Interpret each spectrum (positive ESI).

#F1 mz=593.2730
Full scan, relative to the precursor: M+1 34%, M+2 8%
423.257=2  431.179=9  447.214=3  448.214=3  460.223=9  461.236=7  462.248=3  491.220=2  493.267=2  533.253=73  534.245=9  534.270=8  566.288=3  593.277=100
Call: No confident match or formula. tR 2.5 min. Energy setting: 20.

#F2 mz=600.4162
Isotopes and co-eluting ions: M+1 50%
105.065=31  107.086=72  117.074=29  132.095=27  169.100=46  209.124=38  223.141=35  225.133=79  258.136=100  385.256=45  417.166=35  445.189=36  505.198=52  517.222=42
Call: Unassigned. tR 2.5 min. Energy setting: 20.

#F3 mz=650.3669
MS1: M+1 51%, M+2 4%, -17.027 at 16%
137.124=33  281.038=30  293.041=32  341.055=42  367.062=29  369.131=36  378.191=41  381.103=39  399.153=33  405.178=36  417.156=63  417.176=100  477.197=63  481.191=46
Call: Ion C37H45FN9O+; neutral C37H44FN9O, RDBE 20; structure open. tR 2.6 min. Energy setting: 20.
Peaks: 481.191 = C26H22FN8O+ | 477.197 = C27H22FN8+ | 417.176 = C29H22FN2+ | 381.103 = C20H10FN8+ | 369.131 = C28H17O+

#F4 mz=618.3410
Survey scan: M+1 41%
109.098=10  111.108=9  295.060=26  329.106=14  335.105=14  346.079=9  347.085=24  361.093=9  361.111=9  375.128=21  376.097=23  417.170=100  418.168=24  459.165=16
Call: No annotation. tR 2.7 min. Energy setting: 20.

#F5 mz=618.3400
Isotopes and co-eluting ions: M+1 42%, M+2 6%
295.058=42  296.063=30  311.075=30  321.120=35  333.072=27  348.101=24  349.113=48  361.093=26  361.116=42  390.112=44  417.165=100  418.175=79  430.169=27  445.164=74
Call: Unknown. tR 2.7 min. Energy setting: 20.

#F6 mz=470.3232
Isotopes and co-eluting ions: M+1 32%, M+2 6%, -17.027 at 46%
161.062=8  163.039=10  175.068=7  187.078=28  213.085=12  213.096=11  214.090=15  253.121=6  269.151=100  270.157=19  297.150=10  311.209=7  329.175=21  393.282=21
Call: Unknown. tR 2.8 min. Energy setting: 20.

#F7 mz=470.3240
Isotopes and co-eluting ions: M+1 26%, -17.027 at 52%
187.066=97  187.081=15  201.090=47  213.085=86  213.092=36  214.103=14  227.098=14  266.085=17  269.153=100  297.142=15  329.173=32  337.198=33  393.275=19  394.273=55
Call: Unassigned. tR 2.8 min. Energy setting: 20.

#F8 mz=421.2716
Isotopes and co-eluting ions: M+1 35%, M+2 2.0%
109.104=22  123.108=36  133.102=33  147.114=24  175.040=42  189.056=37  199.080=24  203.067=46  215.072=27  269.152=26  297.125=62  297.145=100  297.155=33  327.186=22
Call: No annotation. tR 2.8 min. Energy setting: 20.

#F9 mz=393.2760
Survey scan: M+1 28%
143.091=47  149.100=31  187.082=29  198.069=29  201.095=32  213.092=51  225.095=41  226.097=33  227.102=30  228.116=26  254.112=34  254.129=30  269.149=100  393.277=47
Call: Unknown. tR 2.9 min. Energy setting: 20.

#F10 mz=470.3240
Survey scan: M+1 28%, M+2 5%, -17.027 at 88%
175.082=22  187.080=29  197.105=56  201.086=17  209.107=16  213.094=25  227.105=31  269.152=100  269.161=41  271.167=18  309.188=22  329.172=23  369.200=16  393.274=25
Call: Unknown. tR 2.9 min. Energy setting: 20.

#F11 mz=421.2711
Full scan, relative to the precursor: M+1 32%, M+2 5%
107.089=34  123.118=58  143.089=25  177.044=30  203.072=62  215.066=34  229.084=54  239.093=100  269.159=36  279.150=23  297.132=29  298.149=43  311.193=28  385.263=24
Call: Unknown. tR 2.9 min. Energy setting: 20.

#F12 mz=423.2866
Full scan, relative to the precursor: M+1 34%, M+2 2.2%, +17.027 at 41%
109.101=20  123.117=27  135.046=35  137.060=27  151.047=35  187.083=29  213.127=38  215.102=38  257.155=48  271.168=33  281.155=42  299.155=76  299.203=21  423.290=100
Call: Unknown. tR 3.0 min. Energy setting: 20.

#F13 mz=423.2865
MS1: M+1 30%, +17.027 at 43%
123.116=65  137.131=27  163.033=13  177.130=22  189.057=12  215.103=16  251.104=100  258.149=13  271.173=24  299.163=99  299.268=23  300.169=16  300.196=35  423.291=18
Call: Unknown. tR 3.0 min. Energy setting: 20.

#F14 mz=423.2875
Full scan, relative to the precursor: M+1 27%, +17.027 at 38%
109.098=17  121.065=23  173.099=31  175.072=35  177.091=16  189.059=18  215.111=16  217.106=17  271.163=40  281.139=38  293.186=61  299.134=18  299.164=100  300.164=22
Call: Unassigned. tR 3.0 min. Energy setting: 20.

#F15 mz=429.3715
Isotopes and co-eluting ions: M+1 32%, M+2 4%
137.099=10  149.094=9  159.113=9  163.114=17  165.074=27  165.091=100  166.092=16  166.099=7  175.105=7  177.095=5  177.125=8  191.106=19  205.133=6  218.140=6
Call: Ion formula C29H49O2+; adduct and structure open. (p = 0.94). tR 3.1 min. Energy setting: 20.
Peaks: 191.106 = C12H15O2+ | 165.091 = C10H13O2+

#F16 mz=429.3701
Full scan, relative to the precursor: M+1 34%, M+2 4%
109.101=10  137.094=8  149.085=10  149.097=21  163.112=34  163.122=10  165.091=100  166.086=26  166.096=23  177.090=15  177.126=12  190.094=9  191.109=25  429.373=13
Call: Ion formula C29H49O2+; adduct and structure open. (p = 0.92). tR 3.2 min. Energy setting: 20.
Peaks: 429.373 = precursor | 177.126 = C12H17O+ | 177.090 = C11H13O2+ | 165.091 = C10H13O2+ | 163.112 = C11H15O+ | 149.097 = C10H13O+ | 109.101 = C8H13+

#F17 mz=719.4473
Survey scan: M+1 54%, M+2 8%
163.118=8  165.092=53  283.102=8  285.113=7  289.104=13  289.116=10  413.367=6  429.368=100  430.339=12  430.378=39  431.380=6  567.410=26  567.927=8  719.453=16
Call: No annotation. tR 3.2 min. Energy setting: 20.

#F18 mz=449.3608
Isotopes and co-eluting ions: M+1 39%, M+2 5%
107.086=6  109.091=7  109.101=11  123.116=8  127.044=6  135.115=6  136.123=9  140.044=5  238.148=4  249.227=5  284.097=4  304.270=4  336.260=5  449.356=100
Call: Unknown. tR 3.3 min. Energy setting: 20.

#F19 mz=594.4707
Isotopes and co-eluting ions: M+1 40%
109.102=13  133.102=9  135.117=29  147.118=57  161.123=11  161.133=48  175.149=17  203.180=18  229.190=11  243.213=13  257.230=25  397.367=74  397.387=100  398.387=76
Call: Ion formula C35H64NO6+; adduct and structure open. (p = 1.00). tR 3.4 min. Energy setting: 20.
Peaks: 397.367 = C25H49O3+ | 243.213 = C18H27+ | 203.180 = C15H23+ | 175.149 = C13H19+ | 161.133 = C12H17+ | 147.118 = C11H15+ | 135.117 = C10H15+ | 133.102 = C10H13+ | 109.102 = C8H13+

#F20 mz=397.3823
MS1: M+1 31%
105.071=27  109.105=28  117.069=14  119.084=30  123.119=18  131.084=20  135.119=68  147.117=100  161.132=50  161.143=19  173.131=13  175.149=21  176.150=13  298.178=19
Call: Ion formula C29H49+; adduct and structure open. May be an in-source fragment. (p = 0.97). tR 3.4 min. Energy setting: 20.
Peaks: 175.149 = C13H19+ | 161.132 = C12H17+ | 147.117 = C11H15+ | 131.084 = C10H11+ | 117.069 = C9H9+ | 105.071 = C8H9+

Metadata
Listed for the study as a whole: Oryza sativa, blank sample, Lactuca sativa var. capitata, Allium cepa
Acquired on: Waters Xevo G2 Q-Tof
This injection: tissue: fruit; organism: Lindera praecox
Study: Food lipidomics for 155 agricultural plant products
